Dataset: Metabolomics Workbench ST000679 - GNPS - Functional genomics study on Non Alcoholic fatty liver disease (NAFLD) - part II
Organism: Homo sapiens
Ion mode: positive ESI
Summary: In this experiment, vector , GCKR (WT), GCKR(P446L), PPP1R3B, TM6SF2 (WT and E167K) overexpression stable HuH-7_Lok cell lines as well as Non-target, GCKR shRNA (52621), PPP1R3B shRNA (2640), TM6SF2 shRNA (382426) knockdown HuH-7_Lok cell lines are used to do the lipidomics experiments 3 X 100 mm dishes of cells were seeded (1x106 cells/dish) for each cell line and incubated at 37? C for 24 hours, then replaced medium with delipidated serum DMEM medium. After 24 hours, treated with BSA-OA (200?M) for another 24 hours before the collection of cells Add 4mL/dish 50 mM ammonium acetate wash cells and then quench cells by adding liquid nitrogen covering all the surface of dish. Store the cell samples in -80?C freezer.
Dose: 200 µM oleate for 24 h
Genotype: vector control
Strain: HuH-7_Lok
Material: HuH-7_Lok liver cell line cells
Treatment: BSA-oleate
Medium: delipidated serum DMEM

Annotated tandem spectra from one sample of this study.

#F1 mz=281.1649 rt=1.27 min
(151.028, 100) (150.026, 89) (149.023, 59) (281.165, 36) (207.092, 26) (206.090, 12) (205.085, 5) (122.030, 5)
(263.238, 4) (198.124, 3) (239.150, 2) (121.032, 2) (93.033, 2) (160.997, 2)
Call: No confident match or formula.

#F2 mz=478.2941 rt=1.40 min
(478.295, 100) [C23H45NO7P+ precursor] (337.273, 51) [C21H37O3+] (425.343, 10) (460.287, 10) (88.112, 8) [C5H14N+] (461.318, 4) (437.126, 4) (461.280, 4)
(417.248, 4) (219.183, 4) (377.130, 3) (306.281, 3) [C20H36NO+] (442.361, 2) (355.080, 2) (220.183, 2) (461.353, 2)
(259.207, 2) (460.247, 2)
Call: LPE 18:2, C23H44NO7P, [M+H]+; lysophosphatidylethanolamine by its class-specific fragments. Double-bond position and branching are not determined.

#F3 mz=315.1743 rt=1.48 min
(117.070, 100) [C9H9+] (315.173, 62) [C23H23O+ precursor] (91.055, 20) [C7H7+] (115.054, 10) [C9H7+] (195.118, 6) [C15H15+]
Call: Ion formula probably C23H23O+. (p = 0.78)

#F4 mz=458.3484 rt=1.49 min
(458.345, 100) [C25H48NO6+ precursor] (441.322, 65) [C25H45O6+ (loss of NH3)] (315.180, 32) [C16H27O6+] (291.232, 6) (165.091, 5) [C10H13O2+] (121.065, 4) [C8H9O+] (133.085, 4) (209.116, 4) [C12H17O3+]
(89.061, 3) (247.202, 2) (441.208, 1) (71.087, 1)
Call: Ion C25H48NO6+, likely [M+NH4]+ of C25H44O6; structure open. Class: Benzene and substituted derivatives. (p = 0.99).
Possible structures for C25H44O6 [M+NH4]+ (probability): CCCCCCC(C)(C)c1ccc(OCCOCCOCCOCCOCCO)cc1 (0.50) | CCCCCCCCCc1ccc(OCCOCCOCCOCCOCCO)cc1 (0.06) | CCC(C)CCC(CC)c1ccc(OCCOCCOCCOCCOCCO)cc1 (0.04) | CCCCCC(C)(CC)c1ccc(OCCOCCOCCOCCOCCO)cc1 (0.04) | other (0.36)

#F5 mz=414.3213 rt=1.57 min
(397.294, 100) [C23H41O5+ (loss of NH3)] (414.322, 92) [C23H44NO5+ precursor] (271.154, 87) [C14H23O5+] (121.063, 14) (165.089, 13) (209.117, 6) [C12H17O3+] (89.060, 4) (133.084, 4)
(100.113, 4) (291.232, 3) (247.205, 3) (71.085, 3) (88.112, 3) (397.224, 3) (291.225, 2) (397.202, 2)
(253.140, 2) (270.294, 2)
Call: Ion C23H44NO5+, likely [M+NH4]+ of C23H40O5; structure open. (p = 0.91).
Possible structures for C23H40O5 [M+NH4]+ (probability): CCCCCCC(C)(C)c1ccc(OCCOCCOCCOCCO)cc1 (0.30) | other (0.70)

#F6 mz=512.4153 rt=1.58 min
(512.416, 100) [C26H58NO8+ precursor] (327.201, 53) [C14H31O8+] (495.387, 14) [C26H55O8+ (loss of NH3)] (133.085, 12) [C6H13O3+] (89.060, 6) [C4H9O2+] (177.111, 6) (221.137, 2) [C10H21O5+] (283.174, 2)
(239.150, 2)
Call: Ion C26H58NO8+, likely [M+NH4]+ of C26H54O8; structure open. Class: Organooxygen compounds. (p = 0.97).
Possible structures for C26H54O8 [M+NH4]+ (probability): Dodecylheptaglycol, CCCCCCCCCCCCOCCOCCOCCOCCOCCOCCOCCO (0.18) | CCCCCCCCCCC(C)OCCOCCOCCOCCOCCOCCOCCO (in silico) (0.07) | CCCCCCCC(CCCC)OCCOCCOCCOCCOCCOCCOCCO (0.06) | other (0.69)

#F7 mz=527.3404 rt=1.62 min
(527.340, 100) [C30H47N4O2S+ precursor] (122.071, 23) [C6H8N3+] (406.278, 21) [C24H40NO2S+] (510.415, 2) (126.036, 2) (484.242, 1) (119.084, 1) (81.052, 1)
(386.275, 1)
Call: Ion C30H47N4O2S+, likely [M]+ of C30H47N4O2S; structure open. Class: Diazines. (p = 0.94).
Possible structures for C30H47N4O2S [M]+ (probability): CCCCCC=CCC=CCCCCCCCC(=O)OCCc1sc[n+](Cc2cnc(C)nc2N)c1C (in silico) (0.13) | CCCCCC=CCC=CCCCCCCCC(=O)Nc1nc(C)ncc1C[n+]1csc(CCO)c1C (in silico) (0.06) | other (0.81)

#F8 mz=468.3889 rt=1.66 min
(468.389, 100) [C24H54NO7+ precursor] (283.175, 75) [C12H27O7+] (451.363, 29) [C24H51O7+ (loss of NH3)] (133.085, 16) (89.061, 10) (177.111, 9) (239.147, 2) (195.122, 2)
Call: Ion C24H54NO7+, likely [M+NH4]+ of C24H50O7; structure open. Class: Organooxygen compounds. (p = 0.98).
Possible structures for C24H50O7 [M+NH4]+ (probability): Hexaethylene glycol monododecyl ether, CCCCCCCCCCCCOCCOCCOCCOCCOCCOCCO (0.45) | CCCCCCCCCCC(C)OCCOCCOCCOCCOCCOCCO (in silico) (0.04) | CCCCCCCC(CCCC)OCCOCCOCCOCCOCCOCCO (0.03) | other (0.48)

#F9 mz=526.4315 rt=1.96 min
(526.431, 100) [C27H60NO8+ precursor] (327.202, 58) [C14H31O8+] (509.404, 16) [C27H57O8+ (loss of NH3)] (133.086, 15) (177.112, 7) (89.061, 7) (221.139, 2) (283.177, 2)
(239.149, 2)
Call: Ion C27H60NO8+, likely [M+NH4]+ of C27H56O8; structure open. Class: Organooxygen compounds. (p = 0.92)

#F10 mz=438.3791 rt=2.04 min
(239.149, 100) [C10H23O6+] (438.379, 86) [C23H52NO6+ precursor] (421.352, 50) [C23H49O6+ (loss of NH3)] (133.086, 24) (89.061, 14) (177.112, 7) (195.122, 3) (151.096, 3)
Call: Ion C23H52NO6+, likely [M+NH4]+ of C23H48O6; structure open. Class: Organooxygen compounds. (p = 0.98).
Possible structures for C23H48O6 [M+NH4]+ (probability): 2-[2-[2-[2-(2-tridecoxyethoxy)ethoxy]ethoxy]ethoxy]ethanol, CCCCCCCCCCCCCOCCOCCOCCOCCOCCO (0.20) | CCCCCCCCCCCC(C)OCCOCCOCCOCCOCCO (in silico) (0.08) | CC(C)CC(C)CCCC(C)CCOCCOCCOCCOCCOCCO (0.03) | other (0.69)

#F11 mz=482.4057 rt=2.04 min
(482.405, 100) [C25H56NO7+ precursor] (283.175, 88) [C12H27O7+] (465.379, 32) [C25H53O7+ (loss of NH3)] (133.085, 20) (89.060, 12) (177.112, 12) (239.148, 3) (195.122, 3)
Call: Ion C25H56NO7+, likely [M+NH4]+ of C25H52O7; structure open. Class: Organooxygen compounds. (p = 0.94).
Possible structures for C25H52O7 [M+NH4]+ (probability): CCCCCCCCCCCCCOCCOCCOCCOCCOCCOCCO (0.22) | CCCCCCCCCCCC(C)OCCOCCOCCOCCOCCOCCO (in silico) (0.10) | other (0.68)

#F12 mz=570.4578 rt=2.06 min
(570.458, 100) [C29H64NO9+ precursor] (371.228, 29) [C16H35O9+] (553.427, 12) [C29H61O9+ (loss of NH3)] (133.085, 7) (177.112, 5) [C8H17O4+] (89.060, 3) [C4H9O2+] (327.202, 1) [C14H31O8+] (221.138, 1) [C10H21O5+]
(283.175, 1) (265.165, 1)
Call: Ion C29H64NO9+, likely [M+NH4]+ of C29H60O9; structure open. Class: Organooxygen compounds. (p = 0.96).
Possible structures for C29H60O9 [M+NH4]+ (probability): CCCCCCCCCCCC(C)OCCOCCOCCOCCOCCOCCOCCOCCO (0.23) | CCCCCCCCCCCCCOCCOCCOCCOCCOCCOCCOCCOCCO (0.06) | CCCCCCC(CCCCCC)OCCOCCOCCOCCOCCOCCOCCOCCO (in silico) (0.03) | other (0.68)

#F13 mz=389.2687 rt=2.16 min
(389.270, 100) [C24H37O4+ precursor] (149.024, 67) [C8H5O3+] (372.315, 15) (329.256, 14) (167.033, 11) [C8H7O4+] (371.297, 10) (69.074, 8) (348.233, 6)
(279.158, 6) [C16H23O4+] (372.227, 5) (279.166, 4) (345.039, 4) (307.195, 3) (111.115, 3) (133.088, 3) (121.033, 2)
(57.073, 2) (146.082, 2)
Call: The ion is C24H37O4+. This ion alone may not settle the call. (p = 0.91)

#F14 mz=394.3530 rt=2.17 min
(195.123, 100) [C8H19O5+] (377.327, 72) [C21H45O5+ (loss of NH3)] (394.353, 52) [C21H48NO5+ precursor] (133.086, 20) (89.061, 16) (177.113, 6) (151.097, 5) [C6H15O4+]
Call: Ion C21H48NO5+, likely [M+NH4]+ of C21H44O5; structure open. Class: Organooxygen compounds. (p = 0.95).
Possible structures for C21H44O5 [M+NH4]+ (probability): 2-[2-[2-(2-tridecoxyethoxy)ethoxy]ethoxy]ethanol, CCCCCCCCCCCCCOCCOCCOCCOCCO (0.26) | 2-[2-[2-[2-(11-methyldodecoxy)ethoxy]ethoxy]ethoxy]ethanol, CC(C)CCCCCCCCCCOCCOCCOCCOCCO (0.03) | other (0.71)

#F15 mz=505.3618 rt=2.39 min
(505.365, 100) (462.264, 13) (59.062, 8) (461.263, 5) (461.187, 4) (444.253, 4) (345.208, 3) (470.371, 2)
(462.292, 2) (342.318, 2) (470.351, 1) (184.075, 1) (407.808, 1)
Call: Unassigned.

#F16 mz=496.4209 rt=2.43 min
(496.421, 100) [C26H58NO7+ precursor] (283.175, 67) [C12H27O7+] (479.396, 23) [C26H55O7+ (loss of NH3)] (133.086, 14) (89.061, 8) (177.112, 8) (239.149, 2) (195.122, 2)
Call: Ion C26H58NO7+, likely [M+NH4]+ of C26H54O7; structure open. Class: Organooxygen compounds. (p = 0.99).
Possible structures for C26H54O7 [M+NH4]+ (probability): 3,6,9,12,15,18-Hexaoxadotriacontan-1-ol, CCCCCCCCCCCCCCOCCOCCOCCOCCOCCOCCO (0.30) | CCCCCCCCCCCCC(C)OCCOCCOCCOCCOCCOCCO (in silico) (0.07) | other (0.63)

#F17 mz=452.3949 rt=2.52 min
(239.148, 100) [C10H23O6+] (452.394, 89) [C24H54NO6+ precursor] (435.367, 46) [C24H51O6+ (loss of NH3)] (133.085, 21) (89.060, 13) (177.112, 7) (195.123, 4) (151.094, 2)
Call: Ion C24H54NO6+, likely [M+NH4]+ of C24H50O6; structure open. Class: Organooxygen compounds. (p = 0.98).
Possible structures for C24H50O6 [M+NH4]+ (probability): CCCCCCCCCCCCCCOCCOCCOCCOCCOCCO (0.43) | CCCCCCCCCCCCC(C)OCCOCCOCCOCCOCCO (in silico) (0.05) | other (0.52)

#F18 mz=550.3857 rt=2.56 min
(550.385, 100) [C28H57NO7P+ precursor] (533.277, 17) (184.072, 12) [C9H12O4+•] (532.381, 7) (104.107, 3) [C5H14NO+] (119.084, 2) (120.089, 1) (263.125, 1)
(367.327, 1) (399.212, 1) (532.272, 1) (409.334, 1) (124.998, 1) (133.063, 1) (548.624, 1) (398.204, 1)
Call: LPC 20:1, C28H56NO7P, [M+H]+; lysophosphatidylcholine by its class-specific fragments.

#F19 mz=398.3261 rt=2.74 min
(381.298, 100) [C23H41O4+ (loss of NH3)] (289.252, 95) [C20H33O+] (271.242, 56) [C20H31+] (398.326, 43) [C23H44NO4+ precursor] (363.289, 40) [C23H39O3+ (loss of H2O + NH3)] (205.194, 14) [C15H25+] (121.101, 10) [C9H13+] (135.116, 8) [C10H15+]
(145.101, 7) [C11H13+] (131.085, 7) [C10H11+] (247.241, 7) [C18H31+] (173.133, 7) [C13H17+] (261.257, 6) [C19H33+] (159.116, 6) [C12H15+] (307.262, 6) [C20H35O2+ (loss of C3H9NO2)] (191.179, 5) [C14H23+]
(119.086, 5) [C9H11+] (93.071, 5) [C7H9+]
Call: The ion is C23H44NO4+. Class: Glycerolipids. (p = 1.00)

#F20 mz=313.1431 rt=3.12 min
(149.023, 100) [C8H5O3+] (91.055, 70) [C7H7+] (313.143, 54) [C19H21O4+ precursor] (205.086, 30) [C12H13O3+] (296.331, 8) (296.218, 3) (295.199, 3) (271.146, 3)
(239.063, 3) (229.158, 2) (170.083, 2)
Call: [M+H]+ of C19H20O4: Benzyl butyl phthalate, CCCCOC(=O)c1ccccc1C(=O)OCc1ccccc1, or an isomer much like it. Class: Benzene and substituted derivatives. (p = 0.93).
Possible structures for C19H20O4 [M+H]+ (probability): Benzyl butyl phthalate, CCCCOC(=O)c1ccccc1C(=O)OCc1ccccc1 (0.41) | other (0.59)

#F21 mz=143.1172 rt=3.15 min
(143.117, 100) [C7H15N2O+ precursor] (101.107, 57) [C5H13N2+ (loss of C2H2O)] (59.062, 54) (102.092, 29) [C5H12NO+ (loss of C2H3N)] (84.081, 22) [C5H10N+ (loss of C2H5NO)] (60.047, 14)
Call: The ion is C7H15N2O+. (p = 0.97)

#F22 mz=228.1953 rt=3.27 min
(228.196, 100) [C13H26NO2+ precursor] (175.148, 43) [C13H19+ (loss of 2 H2O + NH3)] (193.157, 32) (95.086, 26) [C7H11+] (211.169, 22) [C13H23O2+ (loss of NH3)] (109.101, 17) [C8H13+] (81.069, 13) [C6H9+] (67.056, 12)
(119.086, 9) [C9H11+] (83.085, 9) [C6H11+] (133.100, 8) (55.056, 7) (97.103, 5) (93.071, 5) (147.116, 5) [C11H15+ (loss of C2H11NO2)] (151.115, 5)
(135.113, 5) (137.097, 4)
Call: The ion is C13H26NO2+. Class: Fatty Acyls. (p = 1.00)

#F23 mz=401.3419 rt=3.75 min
(401.341, 100) [C27H45O2+ precursor] (383.331, 38) [C27H43O+ (loss of H2O)] (365.320, 19) [C27H41+ (loss of 2 H2O)] (175.111, 8) [C12H15O+] (159.116, 5) [C12H15+] (157.100, 4) [C12H13+] (95.086, 4) [C7H11+] (253.194, 4)
(177.127, 3) [C12H17O+] (271.204, 3) [C19H27O+] (145.100, 3) [C11H13+] (81.071, 3) (341.284, 3) [C24H37O+ (loss of C3H8O)] (229.158, 3) [C16H21O+] (135.117, 3) [C10H15+] (147.116, 3) [C11H15+]
(173.132, 3) [C13H17+] (211.147, 3) [C16H19+]
Call: The ion is C27H45O2+. Class: Steroids and steroid derivatives. (p = 1.00)

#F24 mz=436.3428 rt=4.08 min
(436.341, 100) [C26H46NO4+ precursor] (391.283, 77) [C24H39O4+ (loss of C2H7N)] (149.022, 71) (167.033, 13) [C8H7O4+] (279.158, 13) [C16H23O4+] (261.147, 5) (113.132, 3) (71.086, 2)
(419.357, 2)
Call: Ion C26H46NO4+, likely [M+NH4]+ of C26H42O4; structure open. Class: Benzene and substituted derivatives. (p = 0.94)

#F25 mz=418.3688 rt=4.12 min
(401.341, 100) [C27H45O2+ (loss of NH3)] (383.331, 32) [C27H43O+ (loss of H2O + NH3)] (418.367, 17) [C27H48NO2+ precursor] (365.321, 7) [C27H41+ (loss of 2 H2O + NH3)] (355.337, 2)
Call: The ion is C27H48NO2+. Class: Steroids and steroid derivatives. (p = 1.00)

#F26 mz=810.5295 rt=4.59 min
(311.256, 100) [C19H35O3+] (385.272, 78) (793.502, 47) [C44H74O10P+ (loss of NH3)] (792.555, 24) (775.492, 9) [C44H72O9P+ (loss of H2O + NH3)] (184.070, 9) (751.483, 7) (752.554, 5)
(627.509, 4) [C37H72O5P+] (751.446, 4) (627.454, 4) (775.469, 4) (625.507, 4) (751.521, 3) (627.485, 3) (621.497, 2)
(751.418, 2) (792.612, 2)
Call: Ion C44H77NO10P+, likely [M+NH4]+ of C44H73O10P; structure open. Class: Glycerophospholipids. (p = 0.95)

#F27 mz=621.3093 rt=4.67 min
(621.311, 100) [C33H51O7P2+ precursor] (509.187, 45) [C25H35O7P2+] (565.250, 31) [C29H43O7P2+ (loss of C4H8)] (453.124, 16) [C21H27O7P2+] (335.178, 10) (279.115, 10) (223.052, 9) [C11H12O3P+] (271.207, 7) [C19H27O+]
(433.156, 4) [C19H31O7P2+] (397.061, 4) [C17H19O7P2+] (215.144, 3) [C15H19O+] (297.126, 2) (241.063, 1) (243.175, 1) (619.331, 1) (241.196, 1)
(377.094, 1) (159.081, 1)
Call: Ion C33H51O7P2+, likely [M+H]+ of C33H50O7P2; structure open. Class: Benzene and substituted derivatives. (p = 0.95).
Possible structures for C33H50O7P2 [M+H]+ (probability): CC(C)(C)c1ccc(OP2OCC3(CO2)COP(=O)(Oc2ccc(C(C)(C)C)cc2C(C)(C)C)OC3)c(C(C)(C)C)c1 (0.30) | CC(C)(C)c1ccc(OP2(=O)OCC3(CO2)COP(=O)(c2ccc(C(C)(C)C)cc2C(C)(C)C)OC3)c(C(C)(C)C)c1 (in silico) (0.04) | other (0.66)

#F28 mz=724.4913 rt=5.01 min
(724.487, 100) [C38H72NNaO8P+ precursor] (541.421, 14) (665.412, 14) [C35H63NaO8P+ (loss of C3H9N)] (519.431, 2) (146.981, 2) [C2H5NaO4P+] (184.072, 1) (583.480, 1) (535.464, 1)
(519.489, 1)
Call: Ion C38H72NNaO8P+, likely [M+Na]+ of C38H72NO8P; structure open. Class: Glycerophospholipids. (p = 0.98)

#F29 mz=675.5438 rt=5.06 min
(675.542, 100) [C37H76N2O6P+ precursor] (184.073, 88) [C5H15NO4P+] (657.533, 10) [C37H74N2O5P+ (loss of H2O)] (124.999, 6) (673.384, 5) (86.097, 3)
Call: Fragments are those of a sphingomyelin. Mass fits SM 32:1;O2, C37H75N2O6P, as [M+H]+.
